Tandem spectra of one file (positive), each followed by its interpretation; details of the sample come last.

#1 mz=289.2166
<55.055, 5> "C4H7+"
<69.070, 8> "C5H9+"
<81.070, 5> "C6H9+"
<83.086, 5> "C6H11+"
<90.977, 28>
<95.086, 4> "C7H11+"
<97.101, 7> "C7H13+"
<109.101, 4>
<123.044, 100> "C7H7O2+"
<137.060, 4>
<149.060, 31> "C9H9O2+"
<163.075, 29> "C10H11O2+"
<165.164, 3>
<177.092, 4>
<220.934, 4>
<289.216, 24> "precursor"
Which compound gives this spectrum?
The ion is C19H29O2+. Confidence 1.00. Retention time: 727 s.

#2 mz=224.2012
<55.055, 4> "C4H7+"
<57.070, 25> "C4H9+"
<67.055, 3> "C5H7+"
<69.070, 18> "C5H9+"
<74.097, 4> "C4H12N+ from *NCC(C)C"
<81.070, 10> "C6H9+"
<83.086, 7> "C6H11+"
<84.044, 4> "C4H6NO+"
<95.049, 7> "C6H7O+"
<95.085, 3>
<98.060, 5> "C5H8NO+"
<109.065, 4> "C7H9O+"
<109.101, 8> "C8H13+"
<123.117, 7> "C9H15+ from *C=CC=CCCCCC"
<151.112, 8> "C10H15O+ from *C(=O)C=CC=CCCCCC"
<154.123, 4> "C9H16NO+ from *C=CC=CC(=O)NCC(C)C"
<168.138, 11> "C10H18NO+ loss of C4H8"
<224.201, 100> "precursor"
Annotation?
[M+H]+, C14H25NO, CCCCCC=CC=CC(=O)NCC(C)C, Pellitorine [level 2]. Retention time: 697 s.

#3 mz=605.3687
<55.055, 22> "C4H7+"
<59.050, 100> "C3H7O+"
<69.070, 88> "C5H9+"
<81.070, 25> "C6H9+"
<83.086, 31> "C6H11+"
<95.085, 29> "C7H11+"
<97.065, 19> "C6H9O+"
<107.085, 20> "C8H11+"
<111.117, 44> "C8H15+"
<115.075, 67> "C6H11O2+"
<123.117, 27> "C9H15+"
<135.117, 30> "C10H15+"
<137.133, 44> "C10H17+"
<189.127, 54> "C13H17O+"
<271.132, 19> "C17H19O3+"
<301.143, 18> "C18H21O4+"
<405.227, 18> "C23H33O6+"
<473.290, 35> "C28H41O6+"
Identity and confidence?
The ion is C34H53O9+. Confidence 0.95. Retention time: 925 s.

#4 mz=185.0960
<55.018, 9> "C3H3O+"
<69.034, 15> "C4H5O+"
<91.054, 7> "C7H7+ loss of C6H6O"
<93.033, 9> "C6H5O+ loss of C7H8"
<115.054, 5> "C9H7+ loss of C4H6O"
<128.062, 10> "C10H8+•"
<129.070, 22> "C10H9+ loss of C3H4O"
<141.070, 5> "C11H9+ loss of C2H4O"
<142.078, 22> "C11H10+•"
<144.057, 3> "C10H8O+•"
<152.062, 8> "C12H8+•"
<157.065, 6> "C11H9O+ loss of C2H4"
<157.101, 5> "C12H13+ loss of CO"
<165.070, 4>
<167.086, 6> "C13H11+ loss of H2O"
<169.064, 4> "C12H9O+ loss of CH4"
<170.072, 7> "C12H10O+•"
<185.096, 100> "precursor"
Annotation?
The ion is C13H13O+. Confidence 1.00. Retention time: 869 s.

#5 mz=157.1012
<74.938, 5>
<79.054, 3>
<91.054, 7> "C7H7+ loss of C5H6"
<92.948, 3>
<115.054, 11> "C9H7+ loss of C3H6"
<115.964, 17>
<117.070, 4> "C9H9+ loss of C3H4"
<128.062, 21> "C10H8+•"
<129.070, 76> "C10H9+ loss of C2H4"
<133.975, 6>
<141.070, 20> "C11H9+ loss of CH4"
<142.078, 80> "C11H10+•"
<157.101, 100> "precursor"
Annotation?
The ion is C12H13+. Confidence 1.00. Retention time: 918 s.

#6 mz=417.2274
<285.112, 14> "C17H17O4+"
<301.107, 22> "C17H17O5+"
<315.123, 5> "C18H19O5+"
<316.130, 100> "C18H20O5+•"
<317.102, 3> "C17H17O6+"
<332.125, 5>
<347.149, 26> "C19H23O6+ loss of C5H10"
<355.154, 3> "C21H23O5+ loss of C3H10O"
<386.208, 11> "C23H30O5+•"
<402.203, 25> "C23H30O6+•"
<417.227, 64> "precursor"
Which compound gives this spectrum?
schisandrin A, C24H32O6, [M+H]+, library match (level 2). SMILES COc1cc2c(c(OC)c1OC)-c1c(cc(OC)c(OC)c1OC)CC(C)C(C)C2. Retention time: 803 s.

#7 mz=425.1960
<90.977, 7>
<105.034, 18> "C7H5O+"
<220.934, 4>
<231.066, 14> "C13H11O4+"
<249.076, 9> "C13H13O5+"
<273.112, 16> "C16H17O4+"
<297.112, 4>
<309.112, 32> "C19H17O4+"
<351.159, 100> "C22H23O4+ loss of C3H6O2"
<393.169, 32> "C24H25O5+ loss of CH4O"
<407.185, 5> "C25H27O5+ loss of H2O"
What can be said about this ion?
The ion is C25H29O6+. Class: Benzene and substituted derivatives. Confidence 0.99. Retention time: 903 s.

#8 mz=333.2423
<57.034, 15> "C3H5O+"
<67.055, 17> "C5H7+"
<79.054, 19> "C6H7+"
<81.070, 27> "C6H9+"
<93.070, 42> "C7H9+"
<95.085, 24> "C7H11+"
<105.070, 12> "C8H9+"
<107.085, 35> "C8H11+"
<109.101, 20> "C8H13+"
<121.101, 40> "C9H13+"
<133.101, 20> "C10H13+"
<135.117, 56> "C10H15+"
<141.054, 9> "C7H9O3+"
<147.117, 13> "C11H15+"
<149.132, 33> "C11H17+"
<163.148, 11> "C12H19+"
<217.195, 15> "C16H25+"
<333.242, 100> "precursor"
Identity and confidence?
The ion is C21H33O3+. Confidence 1.00. Retention time: 906 s.

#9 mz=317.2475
<57.034, 8> "C3H5O+"
<81.070, 18> "C6H9+"
<93.070, 8> "C7H9+"
<95.086, 17> "C7H11+"
<107.085, 8> "C8H11+"
<109.101, 11> "C8H13+"
<121.101, 15> "C9H13+"
<133.101, 13> "C10H13+"
<145.101, 9> "C11H13+"
<147.117, 10> "C11H15+"
<161.132, 9> "C12H17+"
<167.107, 13> "C10H15O2+"
<177.163, 11> "C13H21+"
<241.195, 31> "C18H25+ loss of C3H8O2"
<243.210, 30> "C18H27+ loss of C3H6O2"
<281.225, 11>
<299.236, 21> "C21H31O+ loss of H2O"
<317.247, 100> "precursor"
What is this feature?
The ion is C21H33O2+. Confidence 1.00. Retention time: 899 s.

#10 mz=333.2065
<55.055, 32> "C4H7+"
<67.054, 20> "C5H7+"
<69.070, 41> "C5H9+"
<81.070, 39> "C6H9+"
<83.086, 21> "C6H11+"
<95.085, 52> "C7H11+"
<109.101, 24> "C8H13+"
<123.044, 33> "C7H7O2+"
<149.060, 51> "C9H9O2+"
<161.060, 25> "C10H9O2+"
<163.075, 36> "C10H11O2+"
<167.034, 100> "C8H7O4+"
<177.055, 35> "C10H9O3+"
<193.050, 43> "C10H9O4+"
<207.065, 25> "C11H11O4+"
<297.184, 23> "C20H25O2+ loss of 2 H2O"
<315.195, 49> "C20H27O3+ loss of H2O"
<333.206, 42> "precursor"
What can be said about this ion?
6,8-dihydroxy-3-(10-hydroxyundecyl)-3,4-dihydroisochromen-1-one, C20H30O5, [M+H-H2O]+, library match (level 2). SMILES CC(O)CCCCCCCCCC1Cc2cc(O)cc(O)c2C(=O)O1 The spectrum does not place double bonds or branches. Belongs to Benzenoids > Benzene and substituted derivatives. Retention time: 721 s.

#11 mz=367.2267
<67.055, 8> "C5H7+"
<81.070, 36> "C6H9+"
<93.070, 14> "C7H9+"
<105.070, 16> "C8H9+"
<107.085, 10> "C8H11+"
<109.101, 8> "C8H13+"
<131.086, 7> "C10H11+"
<133.101, 22> "C10H13+"
<145.101, 13> "C11H13+"
<147.117, 15> "C11H15+"
<155.086, 7> "C12H11+"
<157.101, 21> "C12H13+"
<159.117, 21> "C12H15+"
<161.132, 16> "C12H17+"
<250.173, 9> "C19H22+•"
<253.196, 12> "C19H25+"
<349.217, 21> "C24H29O2+ loss of H2O"
<367.227, 100> "precursor"
Annotation?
The ion is C24H31O3+. Class: Steroids and steroid derivatives. Confidence 0.99. Retention time: 791 s.

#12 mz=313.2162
<57.034, 11> "C3H5O+"
<105.070, 9> "C8H9+"
<129.069, 8> "C10H9+"
<131.086, 12> "C10H11+"
<155.085, 11> "C12H11+"
<159.117, 8> "C12H15+"
<169.101, 10> "C13H13+"
<171.116, 9> "C13H15+"
<183.116, 10> "C14H15+"
<187.112, 19> "C13H15O+"
<201.164, 11> "C15H21+"
<237.165, 10> "C18H21+ loss of C3H8O2"
<239.179, 13> "C18H23+ loss of C3H6O2"
<255.174, 9> "C18H23O+ loss of C3H6O"
<257.190, 9> "C18H25O+ loss of C3H4O"
<267.211, 24> "C20H27+ loss of CH2O2"
<295.204, 19>
<313.216, 100> "precursor"
Best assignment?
The ion is C21H29O2+. Confidence 0.99. Retention time: 896 s.
Structure candidates for C21H28O2 [M+H]+, most likely first: C#CC(O)C12CCCC=C1CCC1C3CCC(=O)C3(C)CCC12 (6%); dydrogesterone, CC(=O)C1CCC2C3C=CC4=CC(=O)CCC4(C)C3CCC12C (5%); none of these (89%)

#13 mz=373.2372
<81.070, 7> "C6H9+"
<95.086, 6> "C7H11+"
<109.101, 4> "C8H13+"
<163.039, 100> "C9H7O3+"
<165.054, 9> "C9H9O3+"
<177.054, 3>
<181.049, 28> "C9H9O4+"
<231.101, 3>
<355.227, 63> "C23H31O3+ loss of H2O"
Best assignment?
C23H33O4+; most likely C23H32O4 as [M+H]+. No structure assigned. Class: Prenol lipids. Confidence 0.94. Retention time: 909 s.

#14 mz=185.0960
<55.018, 5> "C3H3O+"
<69.034, 14> "C4H5O+"
<91.054, 5> "C7H7+ loss of C6H6O"
<93.033, 4> "C6H5O+ loss of C7H8"
<115.054, 3> "C9H7+ loss of C4H6O"
<128.062, 7> "C10H8+•"
<129.070, 15> "C10H9+ loss of C3H4O"
<141.070, 5> "C11H9+ loss of C2H4O"
<142.078, 18> "C11H10+•"
<144.057, 2> "C10H8O+•"
<152.062, 5> "C12H8+•"
<157.065, 5> "C11H9O+ loss of C2H4"
<157.101, 5> "C12H13+ loss of CO"
<165.070, 3>
<167.085, 4> "C13H11+ loss of H2O"
<169.065, 3> "C12H9O+ loss of CH4"
<170.072, 7> "C12H10O+•"
<185.096, 100> "precursor"
What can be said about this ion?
The ion is C13H13O+. Confidence 1.00. Retention time: 914 s.

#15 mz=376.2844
<57.034, 18> "C3H5O+"
<67.054, 56> "C5H7+"
<69.070, 11> "C5H9+"
<79.055, 9> "C6H7+"
<81.070, 100> "C6H9+"
<91.054, 10> "C7H7+"
<93.070, 21> "C7H9+"
<95.085, 98> "C7H11+"
<107.085, 16> "C8H11+"
<109.101, 56> "C8H13+"
<121.101, 21> "C9H13+"
<123.117, 24> "C9H15+"
<129.055, 9> "C6H9O3+"
<135.117, 8> "C10H15+"
<137.132, 11> "C10H17+"
<141.055, 10> "C7H9O3+"
<335.255, 8>
<376.281, 45> "precursor"
Identity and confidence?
Best ion formula, uncertain: C23H38NO3+. Confidence 0.52. Retention time: 900 s.

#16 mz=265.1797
<56.965, 17>
<67.055, 19> "C5H7+"
<69.070, 10> "C5H9+"
<81.070, 65> "C6H9+"
<93.070, 22> "C7H9+"
<95.085, 100> "C7H11+"
<107.085, 22> "C8H11+"
<109.101, 25> "C8H13+"
<111.080, 19> "C7H11O+"
<125.096, 9> "C8H13O+"
<129.054, 10> "C6H9O3+"
<149.132, 50> "C11H17+"
<155.107, 24> "C9H15O2+"
<173.132, 17> "C13H17+ loss of C3H8O3"
<201.164, 9> "C15H21+ loss of CH2O2 + H2O"
<229.158, 19> "C16H21O+ loss of 2 H2O"
<247.169, 46> "C16H23O2+ loss of H2O"
<265.180, 45> "precursor"
What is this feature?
The ion is C16H25O3+. Confidence 0.98. Retention time: 901 s.

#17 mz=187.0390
<84.960, 15>
<95.050, 7>
<102.970, 7>
<103.054, 13> "C8H7+ loss of C3O3"
<131.049, 7> "C9H7O+ loss of C2O2"
<134.013, 8>
<148.887, 6>
<159.044, 53> "C10H7O2+ loss of CO"
<173.202, 7>
<187.039, 100> "precursor"
Best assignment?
The ion is C11H7O3+. Confidence 0.98. Retention time: 695 s.
Structure candidates for C11H6O3 [M+H]+, most likely first: 5,8-dioxonaphthalene-1-carbaldehyde, O=Cc1cccc2c1C(=O)C=CC2=O (5%); 1,4-dioxonaphthalene-2-carbaldehyde, O=CC1=CC(=O)c2ccccc2C1=O (5%); 3,4-dioxonaphthalene-1-carbaldehyde, O=CC1=CC(=O)C(=O)c2ccccc21 (4%); none of these (86%)

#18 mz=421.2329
<101.851, 4>
<146.981, 49> "C2H5NaO4P+"
<203.044, 10> "C6H13NaO4P+"
<221.054, 17> "C6H15NaO5P+"
<321.143, 42> "C12H27NaO6P+"
<421.232, 100> "precursor"
Which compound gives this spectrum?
C18H39NaO7P+; most likely C18H39O7P as [M+Na]+. No structure assigned. Class: Organic phosphoric acids and derivatives. Confidence 1.00. Retention time: 757 s.
Structure candidates for C18H39O7P [M+Na]+, most likely first: Tri(butoxyethyl)phosphate, CCCCOCCOP(=O)(OCCOCCCC)OCCOCCCC (17%); none of these (83%)

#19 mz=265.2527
<55.055, 23> "C4H7+"
<57.070, 21> "C4H9+"
<67.055, 21> "C5H7+"
<69.070, 84> "C5H9+"
<71.086, 17> "C5H11+"
<81.070, 42> "C6H9+"
<83.086, 69> "C6H11+"
<93.070, 12> "C7H9+"
<95.085, 49> "C7H11+"
<97.101, 68> "C7H13+"
<109.101, 36> "C8H13+"
<111.117, 24> "C8H15+"
<121.101, 27> "C9H13+"
<135.117, 45> "C10H15+"
<149.132, 19> "C11H17+"
<163.147, 12> "C12H19+"
<247.242, 43> "C18H31+ loss of H2O"
<265.253, 100> "precursor"
Which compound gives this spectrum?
The ion is C18H33O+. Class: Fatty Acyls. Confidence 1.00. Retention time: 978 s.

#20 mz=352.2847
<55.055, 8> "C4H7+"
<57.034, 17> "C3H5O+"
<57.070, 7> "C4H9+"
<67.055, 49> "C5H7+"
<69.070, 15> "C5H9+"
<79.054, 11> "C6H7+"
<81.070, 100> "C6H9+"
<83.086, 12> "C6H11+"
<93.070, 20> "C7H9+"
<95.085, 91> "C7H11+"
<107.085, 21> "C8H11+"
<109.101, 51> "C8H13+"
<121.101, 19> "C9H13+"
<123.117, 23> "C9H15+"
<135.116, 12> "C10H15+"
<137.132, 11> "C10H17+"
<161.132, 9> "C12H17+"
<292.127, 9>
Annotation?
The ion is C21H38NO3+. Confidence 1.00. Retention time: 900 s.

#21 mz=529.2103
<56.958, 4>
<103.080, 5>
<105.034, 7> "C7H5O+ benzoyl"
<117.070, 6> "C9H9+"
<119.102, 6>
<122.060, 6> "C7H8NO+ from *NC(=O)c1ccccc1"
<193.924, 6>
<238.123, 25> "C16H16NO+ from *CC(Cc1ccccc1)NC(=O)c1ccccc1"
<260.105, 17> "C16H15NNaO+"
<292.094, 100> "C16H15NNaO3+"
<510.589, 6>
<529.211, 21> "precursor"
Annotation?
Level 2: Asperphenamate | C32H30N2O4 | [M+Na]+ | O=C(NC(COC(=O)C(Cc1ccccc1)NC(=O)c1ccccc1)Cc1ccccc1)c1ccccc1. Retention time: 709 s.

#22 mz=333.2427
<57.034, 7> "C3H5O+"
<67.055, 18> "C5H7+"
<79.054, 11> "C6H7+"
<81.070, 25> "C6H9+"
<93.070, 30> "C7H9+"
<95.086, 20> "C7H11+"
<107.086, 24> "C8H11+"
<109.101, 8> "C8H13+"
<119.086, 5> "C9H11+"
<121.101, 82> "C9H13+"
<133.101, 7> "C10H13+"
<135.117, 74> "C10H15+"
<141.054, 8> "C7H9O3+"
<149.132, 21> "C11H17+"
<155.107, 10> "C9H15O2+"
<233.153, 5> "C15H21O2+"
<315.233, 11> "C21H31O2+ loss of H2O"
<333.242, 100> "precursor"
What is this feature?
The ion is C21H33O3+. Confidence 1.00. Retention time: 852 s.

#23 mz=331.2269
<57.034, 19> "C3H5O+"
<67.055, 12> "C5H7+"
<81.070, 13> "C6H9+"
<91.054, 16> "C7H7+"
<93.070, 14> "C7H9+"
<95.086, 11> "C7H11+"
<105.070, 20> "C8H9+"
<109.101, 13> "C8H13+"
<117.070, 10> "C9H9+"
<119.085, 15> "C9H11+"
<131.086, 20> "C10H11+"
<133.101, 22> "C10H13+"
<145.101, 17> "C11H13+"
<147.117, 10> "C11H15+"
<159.117, 16> "C12H15+"
<173.132, 11> "C13H17+"
<215.179, 31> "C16H23+"
<331.226, 100> "precursor"
What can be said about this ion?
The ion is C21H31O3+. Confidence 1.00. Retention time: 893 s.

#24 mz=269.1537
<57.070, 23> "C4H9+"
<69.034, 15> "C4H5O+"
<85.065, 15> "C5H9O+"
<91.054, 8> "C7H7+"
<111.044, 11> "C6H7O2+"
<119.049, 9> "C8H7O+"
<129.070, 9> "C10H9+"
<135.044, 46> "C8H7O2+"
<135.117, 27> "C10H15+"
<143.085, 8> "C11H11+"
<157.101, 9> "C12H13+"
<167.086, 21> "C13H11+"
<181.102, 9> "C14H13+ loss of C4H8O2"
<183.080, 7> "C13H11O+ loss of C5H10O"
<185.096, 38> "C13H13O+ loss of C5H8O"
<209.133, 7> "C16H17+ loss of C2H4O2"
<251.143, 7> "C18H19O+ loss of H2O"
<269.154, 100> "precursor"
Best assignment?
The ion is C18H21O2+. Confidence 0.98. Retention time: 891 s.

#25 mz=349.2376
<55.055, 9> "C4H7+"
<60.080, 3>
<67.054, 9> "C5H7+"
<83.086, 5> "C6H11+"
<84.968, 3>
<95.086, 9> "C7H11+"
<97.101, 10> "C7H13+"
<109.101, 7> "C8H13+"
<123.044, 100> "C7H7O2+"
<137.060, 5> "C8H9O2+"
<149.060, 33> "C9H9O2+"
<163.076, 44> "C10H11O2+"
<177.091, 7> "C11H13O2+"
<289.216, 21> "C19H29O2+ loss of C2H4O2"
Identity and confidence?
The ion is C21H33O4+. Class: Fatty Acyls. Confidence 1.00. Retention time: 730 s.

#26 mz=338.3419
<55.055, 39> "C4H7+"
<57.070, 81> "C4H9+"
<69.070, 91> "C5H9+"
<71.086, 60> "C5H11+"
<81.070, 55> "C6H9+"
<83.086, 100> "C6H11+"
<95.085, 66> "C7H11+"
<97.101, 93> "C7H13+"
<100.076, 33> "C5H10NO+"
<109.101, 38> "C8H13+"
<111.080, 27> "C7H11O+"
<111.117, 43> "C8H15+"
<121.101, 42> "C9H13+"
<135.117, 41> "C10H15+"
<149.132, 33> "C11H17+"
<303.304, 39> "C22H39+ loss of H2O + NH3"
<321.315, 36> "C22H41O+ loss of NH3"
<338.341, 97> "precursor"
What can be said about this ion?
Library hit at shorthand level: FA 22:1 amide | C22H43NO | [M+H]+. Belongs to fatty acid amide. Retention time: 1089 s.

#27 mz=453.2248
<163.039, 6> "C9H7O3+"
<181.050, 11> "C9H9O4+"
<203.031, 100> "C9H8NaO4+"
<393.203, 4>
<453.224, 79> "precursor"
Best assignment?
C25H34NaO6+; most likely C25H34O6 as [M+Na]+. No structure assigned. Confidence 0.99. Retention time: 872 s.
Structure candidates for C25H34O6 [M+Na]+, most likely first: Myrothecisin C, CC(=O)OC1CC=C2C(CCC(C)C2(C)Cc2c(O)cc(CO)c(C=O)c2O)C1(C)C (16%); Stachybotrysin B, CC(=O)OC1CCC2(C)C(CCC(C)C23Cc2c(O)cc(CO)c(C=O)c2O3)C1(C)C (9%); Hongoquercin B, CC(=O)OC1CCC2(C)C3Cc4c(cc(C)c(C(=O)O)c4O)OC3(C)CCC2C1(C)C (5%); none of these (70%)

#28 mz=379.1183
<73.047, 1>
<97.105, 1>
<116.076, 1>
<162.032, 1>
<173.095, 1> "C12H13O+"
<175.152, 1>
<179.207, 1>
<187.039, 11> "C11H7O3+"
<187.055, 1>
<205.050, 5> "C11H9O4+"
<306.088, 1>
<321.112, 1> "C20H17O4+ loss of C2H2O2"
<334.085, 1>
<349.071, 13> "C20H13O6+ loss of C2H6"
<349.110, 2>
<361.108, 1>
<364.094, 6> "C21H16O6+•"
<379.118, 100> "precursor"
Best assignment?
Putatively Jamaicin (C22H18O6, [M+H]+): COc1cc2c(cc1-c1coc3c4c(ccc3c1=O)OC(C)(C)C=C4)OCO2. Retention time: 707 s.

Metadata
Mass spectrometer: Q Exactive
Preparation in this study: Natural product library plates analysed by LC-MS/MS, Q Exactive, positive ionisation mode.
Method: Q Exactive, positive mode
Material: natural product library plate
Data set: NIH NPAC ACONN Natural Products - Q-Exactive - Positive
